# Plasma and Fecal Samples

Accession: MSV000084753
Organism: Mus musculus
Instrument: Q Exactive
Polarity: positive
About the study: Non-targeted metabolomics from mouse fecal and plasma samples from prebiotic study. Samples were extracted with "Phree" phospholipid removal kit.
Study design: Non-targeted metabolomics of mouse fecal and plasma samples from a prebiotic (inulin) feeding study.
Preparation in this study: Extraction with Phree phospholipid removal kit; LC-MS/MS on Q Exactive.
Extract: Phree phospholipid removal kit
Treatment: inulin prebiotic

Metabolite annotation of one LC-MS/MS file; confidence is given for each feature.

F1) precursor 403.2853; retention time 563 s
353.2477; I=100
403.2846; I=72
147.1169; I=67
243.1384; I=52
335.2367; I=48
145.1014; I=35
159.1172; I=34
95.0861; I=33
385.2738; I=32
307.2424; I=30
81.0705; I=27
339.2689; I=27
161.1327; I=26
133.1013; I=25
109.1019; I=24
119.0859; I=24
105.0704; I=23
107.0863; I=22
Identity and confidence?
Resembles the [M+H]+ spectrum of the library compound (COC(=O)CCC(C)C1CCC2C3C(=O)C(O)C4CC(O)CCC4(C)C3CCC12C, m/z 421.2949); the precursor differs by -H2O. 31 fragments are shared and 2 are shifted. Ion formula C25H39O4+. The scaffold is a hypothesis.
Peak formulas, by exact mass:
  81.0705 = C6H9+
  95.0861 = C7H11+
  105.0704 = C8H9+
  107.0863 = C8H11+
  109.1019 = C8H13+
  119.0859 = C9H11+
  133.1013 = C10H13+
  145.1014 = C11H13+
  147.1169 = C11H15+
  159.1172 = C12H15+
  161.1327 = C12H17+
  307.2424 = C23H31+ (C2H8O4 lost)
  335.2367 = C24H31O+ (CH8O3 lost)
  339.2689 = C24H35O+ (CH2O2 + H2O lost)
  353.2477 = C24H33O2+ (CH6O2 lost)
  385.2738 = C25H37O3+ (H2O lost)
  403.2846 = precursor

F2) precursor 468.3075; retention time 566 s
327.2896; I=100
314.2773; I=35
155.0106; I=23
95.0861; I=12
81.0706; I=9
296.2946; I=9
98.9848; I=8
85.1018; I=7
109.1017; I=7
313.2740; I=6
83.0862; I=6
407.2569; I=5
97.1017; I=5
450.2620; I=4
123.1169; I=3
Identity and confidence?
Level 3: LPE 17:0 | C22H46NO7P | [M+H]+.
Peak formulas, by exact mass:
  81.0706 = C6H9+
  83.0862 = C6H11+
  85.1018 = C6H13+
  95.0861 = C7H11+
  97.1017 = C7H13+
  98.9848 = H4O4P+
  109.1017 = C8H13+
  155.0106 = C3H8O5P+
  296.2946 = C19H38NO+
  313.2740 = C19H37O3+
  327.2896 = C20H39O3+
  407.2569 = C20H40O6P+ (C2H7NO lost)

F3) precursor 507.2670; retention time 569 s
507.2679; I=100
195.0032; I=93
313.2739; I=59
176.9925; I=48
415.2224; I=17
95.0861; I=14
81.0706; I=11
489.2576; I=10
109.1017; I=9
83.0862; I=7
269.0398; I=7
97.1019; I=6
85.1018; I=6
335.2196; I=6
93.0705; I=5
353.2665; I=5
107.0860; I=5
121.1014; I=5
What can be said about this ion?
Lipid LPG 16:0 (C22H45O9P, [M+Na]+); chains and positions are not fixed. Confidence 0.90.
Peak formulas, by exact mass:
  81.0706 = C6H9+
  83.0862 = C6H11+
  85.1018 = C6H13+
  93.0705 = C7H9+
  95.0861 = C7H11+
  97.1019 = C7H13+
  107.0860 = C8H11+
  109.1017 = C8H13+
  121.1014 = C9H13+
  176.9925 = C3H7NaO5P+
  195.0032 = C3H9NaO6P+
  313.2739 = C19H37O3+
  353.2665 = C19H38NaO4+
  415.2224 = C19H37NaO6P+ (C3H8O3 lost)
  507.2679 = precursor

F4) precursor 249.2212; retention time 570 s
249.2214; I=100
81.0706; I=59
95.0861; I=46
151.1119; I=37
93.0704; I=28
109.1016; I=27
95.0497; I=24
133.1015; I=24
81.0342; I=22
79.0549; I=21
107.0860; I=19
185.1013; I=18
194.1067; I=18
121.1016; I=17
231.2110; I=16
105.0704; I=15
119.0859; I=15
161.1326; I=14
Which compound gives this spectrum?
Composition C17H29O+; not identified further. Confidence 0.98.
Peak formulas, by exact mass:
  79.0549 = C6H7+
  81.0342 = C5H5O+
  81.0706 = C6H9+
  93.0704 = C7H9+
  95.0497 = C6H7O+
  95.0861 = C7H11+
  105.0704 = C8H9+
  107.0860 = C8H11+
  109.1016 = C8H13+
  119.0859 = C9H11+
  121.1016 = C9H13+
  133.1015 = C10H13+
  151.1119 = C10H15O+ (C7H14 lost)
  161.1326 = C12H17+ (C5H12O lost)
  231.2110 = C17H27+ (H2O lost)
  249.2214 = precursor

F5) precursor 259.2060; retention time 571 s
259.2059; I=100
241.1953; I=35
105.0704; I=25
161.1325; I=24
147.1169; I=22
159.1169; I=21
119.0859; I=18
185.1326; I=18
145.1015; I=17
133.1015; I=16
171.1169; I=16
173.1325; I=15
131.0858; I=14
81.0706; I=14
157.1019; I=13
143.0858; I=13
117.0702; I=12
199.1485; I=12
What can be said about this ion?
Composition C18H27O+; not identified further. Confidence 1.00.
Peak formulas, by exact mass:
  81.0706 = C6H9+
  105.0704 = C8H9+
  117.0702 = C9H9+
  119.0859 = C9H11+
  131.0858 = C10H11+
  133.1015 = C10H13+
  143.0858 = C11H11+
  145.1015 = C11H13+
  147.1169 = C11H15+
  157.1019 = C12H13+
  159.1169 = C12H15+
  161.1325 = C12H17+ (C6H10O lost)
  171.1169 = C13H15+ (C5H12O lost)
  173.1325 = C13H17+ (C5H10O lost)
  185.1326 = C14H17+ (C4H10O lost)
  199.1485 = C15H19+ (C3H8O lost)
  241.1953 = C18H25+ (H2O lost)
  259.2059 = precursor

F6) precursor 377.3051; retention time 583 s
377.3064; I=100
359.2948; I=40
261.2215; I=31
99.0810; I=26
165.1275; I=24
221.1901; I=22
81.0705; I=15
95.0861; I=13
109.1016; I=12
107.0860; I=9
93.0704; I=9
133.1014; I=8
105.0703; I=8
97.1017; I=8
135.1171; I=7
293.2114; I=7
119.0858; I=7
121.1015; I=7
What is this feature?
Composition C24H41O3+; not identified further. Confidence 0.99.
Peak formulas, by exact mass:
  81.0705 = C6H9+
  93.0704 = C7H9+
  95.0861 = C7H11+
  97.1017 = C7H13+
  99.0810 = C6H11O+
  105.0703 = C8H9+
  107.0860 = C8H11+
  109.1016 = C8H13+
  119.0858 = C9H11+
  121.1015 = C9H13+
  133.1014 = C10H13+
  135.1171 = C10H15+
  165.1275 = C11H17O+
  221.1901 = C15H25O+
  261.2215 = C18H29O+
  293.2114 = C18H29O3+ (C6H12 lost)
  359.2948 = C24H39O2+ (H2O lost)
  377.3064 = precursor

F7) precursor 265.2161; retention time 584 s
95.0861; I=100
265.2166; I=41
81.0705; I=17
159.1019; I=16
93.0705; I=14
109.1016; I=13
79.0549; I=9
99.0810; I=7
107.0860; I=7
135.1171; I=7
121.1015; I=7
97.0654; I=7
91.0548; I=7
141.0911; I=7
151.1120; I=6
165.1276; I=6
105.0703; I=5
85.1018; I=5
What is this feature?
Composition C17H29O2+; not identified further. Confidence 1.00.
Peak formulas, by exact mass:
  79.0549 = C6H7+
  81.0705 = C6H9+
  85.1018 = C6H13+
  91.0548 = C7H7+
  93.0705 = C7H9+
  95.0861 = C7H11+
  97.0654 = C6H9O+
  99.0810 = C6H11O+
  105.0703 = C8H9+
  107.0860 = C8H11+
  109.1016 = C8H13+
  121.1015 = C9H13+
  135.1171 = C10H15+
  141.0911 = C8H13O2+
  151.1120 = C10H15O+
  165.1276 = C11H17O+
  265.2166 = precursor

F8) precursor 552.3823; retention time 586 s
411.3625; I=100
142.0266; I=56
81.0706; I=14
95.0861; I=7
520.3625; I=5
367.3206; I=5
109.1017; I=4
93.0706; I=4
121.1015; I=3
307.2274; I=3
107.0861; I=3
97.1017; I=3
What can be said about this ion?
C31H55NO5P+ fits the precursor and fragments; [M+H]+ of C31H54NO5P. Structure not assigned.
Peak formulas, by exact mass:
  81.0706 = C6H9+
  95.0861 = C7H11+
  142.0266 = C2H9NO4P+
  411.3625 = C29H47O+

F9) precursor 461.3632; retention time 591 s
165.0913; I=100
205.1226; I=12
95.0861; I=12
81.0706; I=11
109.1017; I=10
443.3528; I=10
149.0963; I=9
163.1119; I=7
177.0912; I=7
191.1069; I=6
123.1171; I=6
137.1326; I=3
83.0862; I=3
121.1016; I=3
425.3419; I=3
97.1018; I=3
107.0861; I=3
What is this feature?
Composition C29H49O4+; not identified further. Confidence 1.00.
Peak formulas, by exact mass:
  81.0706 = C6H9+
  95.0861 = C7H11+
  109.1017 = C8H13+
  123.1171 = C9H15+
  149.0963 = C10H13O+
  163.1119 = C11H15O+
  165.0913 = C10H13O2+
  177.0912 = C11H13O2+
  191.1069 = C12H15O2+
  205.1226 = C13H17O2+
  443.3528 = C29H47O3+ (H2O lost)

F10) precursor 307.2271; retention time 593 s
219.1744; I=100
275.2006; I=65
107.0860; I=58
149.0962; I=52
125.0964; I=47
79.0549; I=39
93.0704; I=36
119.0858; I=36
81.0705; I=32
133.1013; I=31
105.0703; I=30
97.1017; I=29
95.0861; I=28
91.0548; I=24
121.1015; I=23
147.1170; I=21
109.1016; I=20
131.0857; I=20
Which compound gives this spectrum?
Level 3: related to FA 18:4;O, with +CH2 (+14.0157 Da). (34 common, 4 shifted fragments) So [M+H]+ of C19H30O3. Suggests one more CH2 (methylated form or homolog). The formula is firmer than the structure.
Peak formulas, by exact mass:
  79.0549 = C6H7+
  81.0705 = C6H9+
  91.0548 = C7H7+
  93.0704 = C7H9+
  95.0861 = C7H11+
  97.1017 = C7H13+
  105.0703 = C8H9+
  107.0860 = C8H11+
  109.1016 = C8H13+
  119.0858 = C9H11+
  121.1015 = C9H13+
  125.0964 = C8H13O+
  131.0857 = C10H11+
  133.1013 = C10H13+
  147.1170 = C11H15+
  149.0962 = C10H13O+
  275.2006 = C18H27O2+ (CH4O lost)

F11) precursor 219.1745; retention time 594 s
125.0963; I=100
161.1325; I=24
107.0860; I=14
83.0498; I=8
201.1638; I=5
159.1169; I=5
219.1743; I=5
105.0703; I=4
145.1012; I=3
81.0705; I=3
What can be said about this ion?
Composition C15H23O+; not identified further. Confidence 1.00.
Peak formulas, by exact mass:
  83.0498 = C5H7O+
  105.0703 = C8H9+
  107.0860 = C8H11+
  125.0963 = C8H13O+ (C7H10 lost)
  159.1169 = C12H15+ (C3H8O lost)
  161.1325 = C12H17+ (C3H6O lost)
  201.1638 = C15H21+ (H2O lost)
  219.1743 = precursor

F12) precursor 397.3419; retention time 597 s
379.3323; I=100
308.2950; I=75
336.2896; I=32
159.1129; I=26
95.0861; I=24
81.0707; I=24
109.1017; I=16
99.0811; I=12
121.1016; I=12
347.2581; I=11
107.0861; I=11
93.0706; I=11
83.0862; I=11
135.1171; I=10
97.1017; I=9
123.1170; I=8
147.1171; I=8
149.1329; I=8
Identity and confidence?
Formula only (level 4): C23H44N2O3, [M+H]+.
Peak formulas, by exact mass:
  81.0707 = C6H9+
  83.0862 = C6H11+
  93.0706 = C7H9+
  95.0861 = C7H11+
  97.1017 = C7H13+
  99.0811 = C6H11O+
  107.0861 = C8H11+
  109.1017 = C8H13+
  121.1016 = C9H13+
  123.1170 = C9H15+
  135.1171 = C10H15+
  147.1171 = C11H15+
  149.1329 = C11H17+
  159.1129 = C7H15N2O2+
  308.2950 = C20H38NO+ (C3H7NO2 lost)
  336.2896 = C21H38NO2+ (C2H7NO lost)
  379.3323 = C23H43N2O2+ (H2O lost)

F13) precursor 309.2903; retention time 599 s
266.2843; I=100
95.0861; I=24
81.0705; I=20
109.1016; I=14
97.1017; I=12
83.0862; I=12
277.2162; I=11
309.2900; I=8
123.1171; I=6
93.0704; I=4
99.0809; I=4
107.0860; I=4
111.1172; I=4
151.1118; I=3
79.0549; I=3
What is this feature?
C19H37N2O+ fits the precursor and fragments; [M+H]+ of C19H36N2O. Structure not assigned.
Peak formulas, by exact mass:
  81.0705 = C6H9+
  83.0862 = C6H11+
  93.0704 = C7H9+
  95.0861 = C7H11+
  97.1017 = C7H13+
  109.1016 = C8H13+
  123.1171 = C9H15+
  266.2843 = C18H36N+ (HNCO lost)
  309.2900 = precursor

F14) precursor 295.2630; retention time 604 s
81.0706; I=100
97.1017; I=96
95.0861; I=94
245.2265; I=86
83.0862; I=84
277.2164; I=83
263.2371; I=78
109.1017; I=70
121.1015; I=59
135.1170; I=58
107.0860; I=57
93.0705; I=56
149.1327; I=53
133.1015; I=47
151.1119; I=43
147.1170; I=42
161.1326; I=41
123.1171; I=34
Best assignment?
Composition C19H35O2+; not identified further. Class: Fatty Acyls. Confidence 1.00.
Peak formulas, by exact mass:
  81.0706 = C6H9+
  83.0862 = C6H11+
  93.0705 = C7H9+
  95.0861 = C7H11+
  97.1017 = C7H13+
  107.0860 = C8H11+
  109.1017 = C8H13+
  121.1015 = C9H13+
  123.1171 = C9H15+
  133.1015 = C10H13+
  135.1170 = C10H15+
  147.1170 = C11H15+
  149.1327 = C11H17+
  151.1119 = C10H15O+
  161.1326 = C12H17+
  245.2265 = C18H29+ (CH6O2 lost)
  263.2371 = C18H31O+ (CH4O lost)

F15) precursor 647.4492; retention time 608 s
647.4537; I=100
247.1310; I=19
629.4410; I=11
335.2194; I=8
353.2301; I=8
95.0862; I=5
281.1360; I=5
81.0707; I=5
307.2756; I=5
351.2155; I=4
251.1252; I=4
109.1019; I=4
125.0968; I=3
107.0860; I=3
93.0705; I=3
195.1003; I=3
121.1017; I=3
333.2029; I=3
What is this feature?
Ion C36H64NaO8+, likely [M+Na]+ of C36H64O8; structure open. Confidence 0.91.
Peak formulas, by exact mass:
  81.0707 = C6H9+
  93.0705 = C7H9+
  95.0862 = C7H11+
  107.0860 = C8H11+
  109.1019 = C8H13+
  121.1017 = C9H13+
  125.0968 = C8H13O+
  195.1003 = C9H16NaO3+
  247.1310 = C13H20NaO3+
  251.1252 = C12H20NaO4+
  281.1360 = C13H22NaO5+
  333.2029 = C18H30NaO4+
  335.2194 = C18H32NaO4+
  351.2155 = C18H32NaO5+
  353.2301 = C18H34NaO5+
  629.4410 = C36H62NaO7+ (H2O lost)
  647.4537 = precursor

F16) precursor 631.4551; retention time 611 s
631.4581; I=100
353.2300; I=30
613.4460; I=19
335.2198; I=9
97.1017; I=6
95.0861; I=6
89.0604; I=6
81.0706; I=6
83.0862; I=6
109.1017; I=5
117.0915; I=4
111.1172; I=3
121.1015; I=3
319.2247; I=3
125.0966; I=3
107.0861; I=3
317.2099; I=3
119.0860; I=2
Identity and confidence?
Ion C36H64NaO7+, likely [M+Na]+ of C36H64O7; structure open. Confidence 0.91.
Peak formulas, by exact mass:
  81.0706 = C6H9+
  83.0862 = C6H11+
  95.0861 = C7H11+
  97.1017 = C7H13+
  107.0861 = C8H11+
  109.1017 = C8H13+
  111.1172 = C8H15+
  117.0915 = C6H13O2+
  119.0860 = C9H11+
  121.1015 = C9H13+
  125.0966 = C8H13O+
  317.2099 = C18H30NaO3+
  319.2247 = C18H32NaO3+
  335.2198 = C18H32NaO4+
  353.2300 = C18H34NaO5+
  613.4460 = C36H62NaO6+ (H2O lost)
  631.4581 = precursor

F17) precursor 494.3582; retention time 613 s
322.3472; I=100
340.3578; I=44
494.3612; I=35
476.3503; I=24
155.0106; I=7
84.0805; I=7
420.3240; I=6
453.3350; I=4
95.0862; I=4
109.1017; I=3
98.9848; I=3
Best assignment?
[M+H]+ of C25H52NO6P. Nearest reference: LPE O-20:1; the fit is partial. Double-bond position and branching are not determined.
Peak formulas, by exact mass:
  84.0805 = C5H10N+
  155.0106 = C3H8O5P+
  322.3472 = C22H44N+
  340.3578 = C22H46NO+
  494.3612 = precursor

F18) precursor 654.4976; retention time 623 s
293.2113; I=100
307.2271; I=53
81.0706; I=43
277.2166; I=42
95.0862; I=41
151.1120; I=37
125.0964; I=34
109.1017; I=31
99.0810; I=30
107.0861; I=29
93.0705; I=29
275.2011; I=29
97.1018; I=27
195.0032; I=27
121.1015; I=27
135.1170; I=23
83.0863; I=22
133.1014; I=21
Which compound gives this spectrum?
Ion C37H68NO8+, likely [M+NH4]+ of C37H64O8; structure open. Confidence 0.91.
Peak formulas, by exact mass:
  81.0706 = C6H9+
  83.0863 = C6H11+
  93.0705 = C7H9+
  95.0862 = C7H11+
  97.1018 = C7H13+
  99.0810 = C6H11O+
  107.0861 = C8H11+
  109.1017 = C8H13+
  121.1015 = C9H13+
  125.0964 = C8H13O+
  133.1014 = C10H13+
  135.1170 = C10H15+
  151.1120 = C10H15O+
  275.2011 = C18H27O2+
  277.2166 = C18H29O2+
  293.2113 = C18H29O3+
  307.2271 = C19H31O3+

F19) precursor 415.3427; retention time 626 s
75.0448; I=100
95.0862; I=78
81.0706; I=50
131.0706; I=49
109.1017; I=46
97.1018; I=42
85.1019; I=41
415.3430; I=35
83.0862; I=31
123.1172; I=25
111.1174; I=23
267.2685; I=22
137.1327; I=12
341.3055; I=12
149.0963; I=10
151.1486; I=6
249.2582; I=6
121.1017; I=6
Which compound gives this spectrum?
Composition C24H47O5+; not identified further. Confidence 0.96.
Peak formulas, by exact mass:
  75.0448 = C3H7O2+
  81.0706 = C6H9+
  83.0862 = C6H11+
  85.1019 = C6H13+
  95.0862 = C7H11+
  97.1018 = C7H13+
  109.1017 = C8H13+
  111.1174 = C8H15+
  121.1017 = C9H13+
  123.1172 = C9H15+
  131.0706 = C6H11O3+
  137.1327 = C10H17+
  149.0963 = C10H13O+
  151.1486 = C11H19+
  249.2582 = C18H33+
  267.2685 = C18H35O+
  341.3055 = C21H41O3+ (C3H6O2 lost)
  415.3430 = precursor

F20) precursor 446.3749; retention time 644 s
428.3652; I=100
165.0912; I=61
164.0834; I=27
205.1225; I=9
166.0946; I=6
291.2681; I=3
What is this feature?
Best formula C27H47N3O2 as [M+H]+; not identified further.
Peak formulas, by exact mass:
  164.0834 = C10H12O2+•
  165.0912 = C10H13O2+
  205.1225 = C13H17O2+
  428.3652 = C27H46N3O+ (H2O lost)

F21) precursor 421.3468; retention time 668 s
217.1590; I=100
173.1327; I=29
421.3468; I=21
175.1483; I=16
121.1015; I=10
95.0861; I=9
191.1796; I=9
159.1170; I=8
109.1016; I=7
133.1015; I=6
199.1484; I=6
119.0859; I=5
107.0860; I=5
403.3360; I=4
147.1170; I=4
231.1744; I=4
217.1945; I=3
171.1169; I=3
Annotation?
Composition C30H45O+; not identified further. Confidence 0.98.
Peak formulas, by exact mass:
  95.0861 = C7H11+
  107.0860 = C8H11+
  109.1016 = C8H13+
  119.0859 = C9H11+
  121.1015 = C9H13+
  133.1015 = C10H13+
  159.1170 = C12H15+
  173.1327 = C13H17+
  175.1483 = C13H19+
  191.1796 = C14H23+
  199.1484 = C15H19+
  217.1590 = C15H21O+
  403.3360 = C30H43+ (H2O lost)
  421.3468 = precursor

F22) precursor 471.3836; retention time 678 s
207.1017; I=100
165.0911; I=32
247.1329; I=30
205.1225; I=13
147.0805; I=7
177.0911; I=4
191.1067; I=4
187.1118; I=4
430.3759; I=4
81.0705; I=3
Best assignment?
Ion C31H51O3+, likely [M+H]+ of C31H50O3; structure open. Confidence 0.75.
Chance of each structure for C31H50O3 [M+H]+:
  CCCCCCCCCCCCCC=CCC1(C)CCc2c(C)c(OC(C)=O)c(C)c(C)c2O1 10%
  CC(=O)Oc1c(C)c(C)c2c(c1C)CCC(C)(C=CCC(C)CCCC(C)CCCC(C)C)O2 (in silico) 8%
  other 82%
Peak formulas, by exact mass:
  147.0805 = C10H11O+
  165.0911 = C10H13O2+
  177.0911 = C11H13O2+
  191.1067 = C12H15O2+
  205.1225 = C13H17O2+
  207.1017 = C12H15O3+
  247.1329 = C15H19O3+

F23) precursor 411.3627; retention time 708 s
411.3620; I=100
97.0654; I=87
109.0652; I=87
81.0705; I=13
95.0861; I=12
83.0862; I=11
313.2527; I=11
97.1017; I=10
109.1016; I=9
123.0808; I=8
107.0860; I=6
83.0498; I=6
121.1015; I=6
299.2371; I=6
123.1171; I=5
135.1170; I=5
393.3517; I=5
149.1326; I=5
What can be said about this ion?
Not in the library, but it fragments like Brassicasterol (CC(C)C(C)C=CC(C)C1CCC2C3CC=C4CC(O)CCC4(C)C3CCC12C) offset by +12.0000 = +C. (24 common, 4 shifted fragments) Likely C29H46O, observed as [M+H]+. The scaffold is a hypothesis.
Peak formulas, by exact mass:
  81.0705 = C6H9+
  83.0498 = C5H7O+
  83.0862 = C6H11+
  95.0861 = C7H11+
  97.0654 = C6H9O+
  97.1017 = C7H13+
  107.0860 = C8H11+
  109.0652 = C7H9O+
  109.1016 = C8H13+
  121.1015 = C9H13+
  123.0808 = C8H11O+
  123.1171 = C9H15+
  135.1170 = C10H15+
  149.1326 = C11H17+
  393.3517 = C29H45+ (H2O lost)
  411.3620 = precursor

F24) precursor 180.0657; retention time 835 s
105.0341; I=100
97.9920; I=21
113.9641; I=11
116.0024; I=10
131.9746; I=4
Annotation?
Composition C9H10NO3+; not identified further. Confidence 1.00.
Peak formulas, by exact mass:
  105.0341 = C7H5O+ (C2H5NO2 lost)

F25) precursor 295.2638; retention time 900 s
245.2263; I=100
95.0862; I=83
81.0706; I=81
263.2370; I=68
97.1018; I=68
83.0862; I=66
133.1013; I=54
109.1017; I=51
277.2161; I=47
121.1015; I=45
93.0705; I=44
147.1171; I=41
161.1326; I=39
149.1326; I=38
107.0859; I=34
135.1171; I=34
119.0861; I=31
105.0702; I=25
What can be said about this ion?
Composition C19H35O2+; not identified further. Confidence 1.00.
Peak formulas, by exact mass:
  81.0706 = C6H9+
  83.0862 = C6H11+
  93.0705 = C7H9+
  95.0862 = C7H11+
  97.1018 = C7H13+
  105.0702 = C8H9+
  107.0859 = C8H11+
  109.1017 = C8H13+
  119.0861 = C9H11+
  121.1015 = C9H13+
  133.1013 = C10H13+
  135.1171 = C10H15+
  147.1171 = C11H15+
  149.1326 = C11H17+
  161.1326 = C12H17+
  245.2263 = C18H29+ (CH6O2 lost)
  263.2370 = C18H31O+ (CH4O lost)
